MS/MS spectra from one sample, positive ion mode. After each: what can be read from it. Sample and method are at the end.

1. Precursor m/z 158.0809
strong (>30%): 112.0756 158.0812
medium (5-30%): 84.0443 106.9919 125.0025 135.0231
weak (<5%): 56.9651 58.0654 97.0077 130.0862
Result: Ion formula C7H12NO3+; adduct and structure open. Likely class: Carboxylic acids and derivatives. Estimated probability 1.00. RT = 138 s.
Annotated peaks: 58.0654 = C3H8N+ loss of C4H4O3 | 84.0443 = C4H6NO+ loss of C3H6O2 | 112.0756 = C6H10NO+ loss of CH2O2 | 130.0862 = C6H12NO2+ loss of CO | 158.0812 = precursor
Candidates, with the chance of each: 0.10 2-(ethylamino)pentanedioic acid, CCNC(CCC(=O)O)C(=O)O as [M+H-H2O]+ | 0.06 1-ethyl-5-oxopyrrolidine-2-carboxylic acid, CCN1C(=O)CCC1C(=O)O as [M+H]+ | 0.84 other

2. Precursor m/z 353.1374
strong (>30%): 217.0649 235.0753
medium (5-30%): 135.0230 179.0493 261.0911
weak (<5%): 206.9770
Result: Formula only (level 4): ion C21H21O5+; adduct uncertain. RT = 125 s.
Annotated peaks: 179.0493 = C13H7O+ loss of C8H14O4 | 217.0649 = C16H9O+ loss of C5H12O4 | 235.0753 = C16H11O2+ loss of C5H10O3 | 261.0911 = C18H13O2+ loss of C3H8O3

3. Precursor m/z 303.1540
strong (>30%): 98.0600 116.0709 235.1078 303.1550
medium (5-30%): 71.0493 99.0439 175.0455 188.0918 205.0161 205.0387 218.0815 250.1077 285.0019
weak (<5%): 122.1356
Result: Ion formula C13H23N2O6+; adduct and structure open. Estimated probability 0.97. RT = 79 s.
Annotated peaks: 71.0493 = C4H7O+ | 98.0600 = C5H8NO+ | 99.0439 = C5H7O2+ | 116.0709 = C5H10NO2+ loss of C8H13NO4 | 188.0918 = C8H14NO4+ loss of C5H9NO2 | 218.0815 = C12H12NO3+ loss of CH11NO3 | 235.1078 = C12H15N2O3+ loss of CH8O3 | 250.1077 = C13H16NO4+ loss of 2 H2O + NH3 | 303.1550 = precursor

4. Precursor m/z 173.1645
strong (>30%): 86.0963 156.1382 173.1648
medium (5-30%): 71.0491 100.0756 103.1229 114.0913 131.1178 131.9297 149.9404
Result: C9H21N2O+; most likely C9H20N2O as [M+H]+. No structure assigned. Likely class: Carboximidic acids and derivatives. Estimated probability 0.97. RT = 132 s.
Annotated peaks: 71.0491 = C4H7O+ loss of C5H14N2 | 86.0963 = C5H12N+ loss of C4H9NO | 100.0756 = C5H10NO+ loss of C4H11N | 103.1229 = C5H15N2+ loss of C4H6O | 114.0913 = C6H12NO+ loss of C3H9N | 131.1178 = C6H15N2O+ loss of C3H6 | 156.1382 = C9H18NO+ loss of NH3 | 173.1648 = precursor
Candidates for C9H20N2O [M+H]+, with the chance of each: 0.10 N-(5-aminopentyl)butanamide, CCCC(=O)NCCCCCN (in silico) | 0.09 N-(5-aminopentyl)-2-methylpropanamide, CC(C)C(=O)NCCCCCN | 0.81 other

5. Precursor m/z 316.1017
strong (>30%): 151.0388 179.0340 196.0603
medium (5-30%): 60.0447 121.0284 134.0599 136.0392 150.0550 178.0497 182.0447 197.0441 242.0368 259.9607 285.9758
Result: Ion formula C13H18NO8+; adduct and structure open. Estimated probability 1.00. RT = 108 s.
Annotated peaks: 60.0447 = C2H6NO+ | 121.0284 = C7H5O2+ loss of C6H13NO6 | 134.0599 = C8H8NO+ loss of C5H10O7 | 136.0392 = C7H6NO2+ loss of C6H12O6 | 150.0550 = C8H8NO2+ loss of C5H10O6 | 151.0388 = C8H7O3+ loss of C5H11NO5 | 178.0497 = C9H8NO3+ loss of C4H10O5 | 179.0340 = C9H7O4+ loss of C4H11NO4 | 182.0447 = C8H8NO4+ loss of C5H10O4 | 196.0603 = C9H10NO4+ loss of C4H8O4 | 197.0441 = C9H9O5+ loss of C4H9NO3

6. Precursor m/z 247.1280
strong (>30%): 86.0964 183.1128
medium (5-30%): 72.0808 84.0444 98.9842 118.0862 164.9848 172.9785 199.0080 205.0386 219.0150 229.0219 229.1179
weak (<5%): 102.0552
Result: C10H19N2O5+; most likely C10H18N2O5 as [M+H]+. No structure assigned. Estimated probability 0.95. RT = 88 s.
Annotated peaks: 72.0808 = C4H10N+ loss of C6H9NO5 | 84.0444 = C4H6NO+ loss of C6H13NO4 | 86.0964 = C5H12N+ loss of C5H7NO5 | 102.0552 = C4H8NO2+ loss of C6H11NO3 | 118.0862 = C5H12NO2+ loss of C5H7NO3 | 183.1128 = C9H15N2O2+ loss of CH2O2 + H2O | 229.1179 = C10H17N2O4+ loss of H2O
Candidates for C10H18N2O5 [M+H]+, with the chance of each: 0.14 Ile-Asp, CCC(C)C(N)C(=O)NC(CC(=O)O)C(=O)O | 0.12 Leu-Asp, CC(C)CC(N)C(=O)NC(CC(=O)O)C(=O)O | 0.03 Asp-Ile, CCC(C)C(NC(=O)C(N)CC(=O)O)C(=O)O | 0.71 other

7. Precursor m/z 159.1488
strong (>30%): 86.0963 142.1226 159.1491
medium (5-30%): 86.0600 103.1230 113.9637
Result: C3:0 Cadaverine, C8H18N2O, [M+H]+, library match (level 2). SMILES C(N)CCCCNC(=O)CC. RT = 101 s.
Annotated peaks: 86.0600 = C4H8NO+ from *CNC(=O)CC | 86.0963 = C5H12N+ from *CCCCCN | 103.1230 = C5H15N2+ from *NCCCCCN | 142.1226 = C8H16NO+ loss of NH3 | 159.1491 = precursor

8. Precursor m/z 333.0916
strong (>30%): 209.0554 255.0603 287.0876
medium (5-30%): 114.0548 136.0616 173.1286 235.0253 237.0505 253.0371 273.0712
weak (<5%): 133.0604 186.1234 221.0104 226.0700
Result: Ion formula probably C12H17N2O9+. Estimated probability 0.55. RT = 95 s.
Annotated peaks: 114.0548 = C5H8NO2+ | 133.0604 = C4H9N2O3+ | 209.0554 = C9H9N2O4+ loss of C3H8O5 | 226.0700 = C10H12NO5+ loss of C2H5NO4 | 237.0505 = C10H9N2O5+ loss of C2H8O4 | 255.0603 = C10H11N2O6+ loss of C2H6O3 | 273.0712 = C10H13N2O7+ loss of C2H4O2 | 287.0876 = C11H15N2O7+ loss of CH2O2

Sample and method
Sample origin: Varecia variegata
Acquired on: Q Exactive
Method: LC-MS/MS, Q Exactive, DDA
Material: feces
Extract: 50% methanol
Study: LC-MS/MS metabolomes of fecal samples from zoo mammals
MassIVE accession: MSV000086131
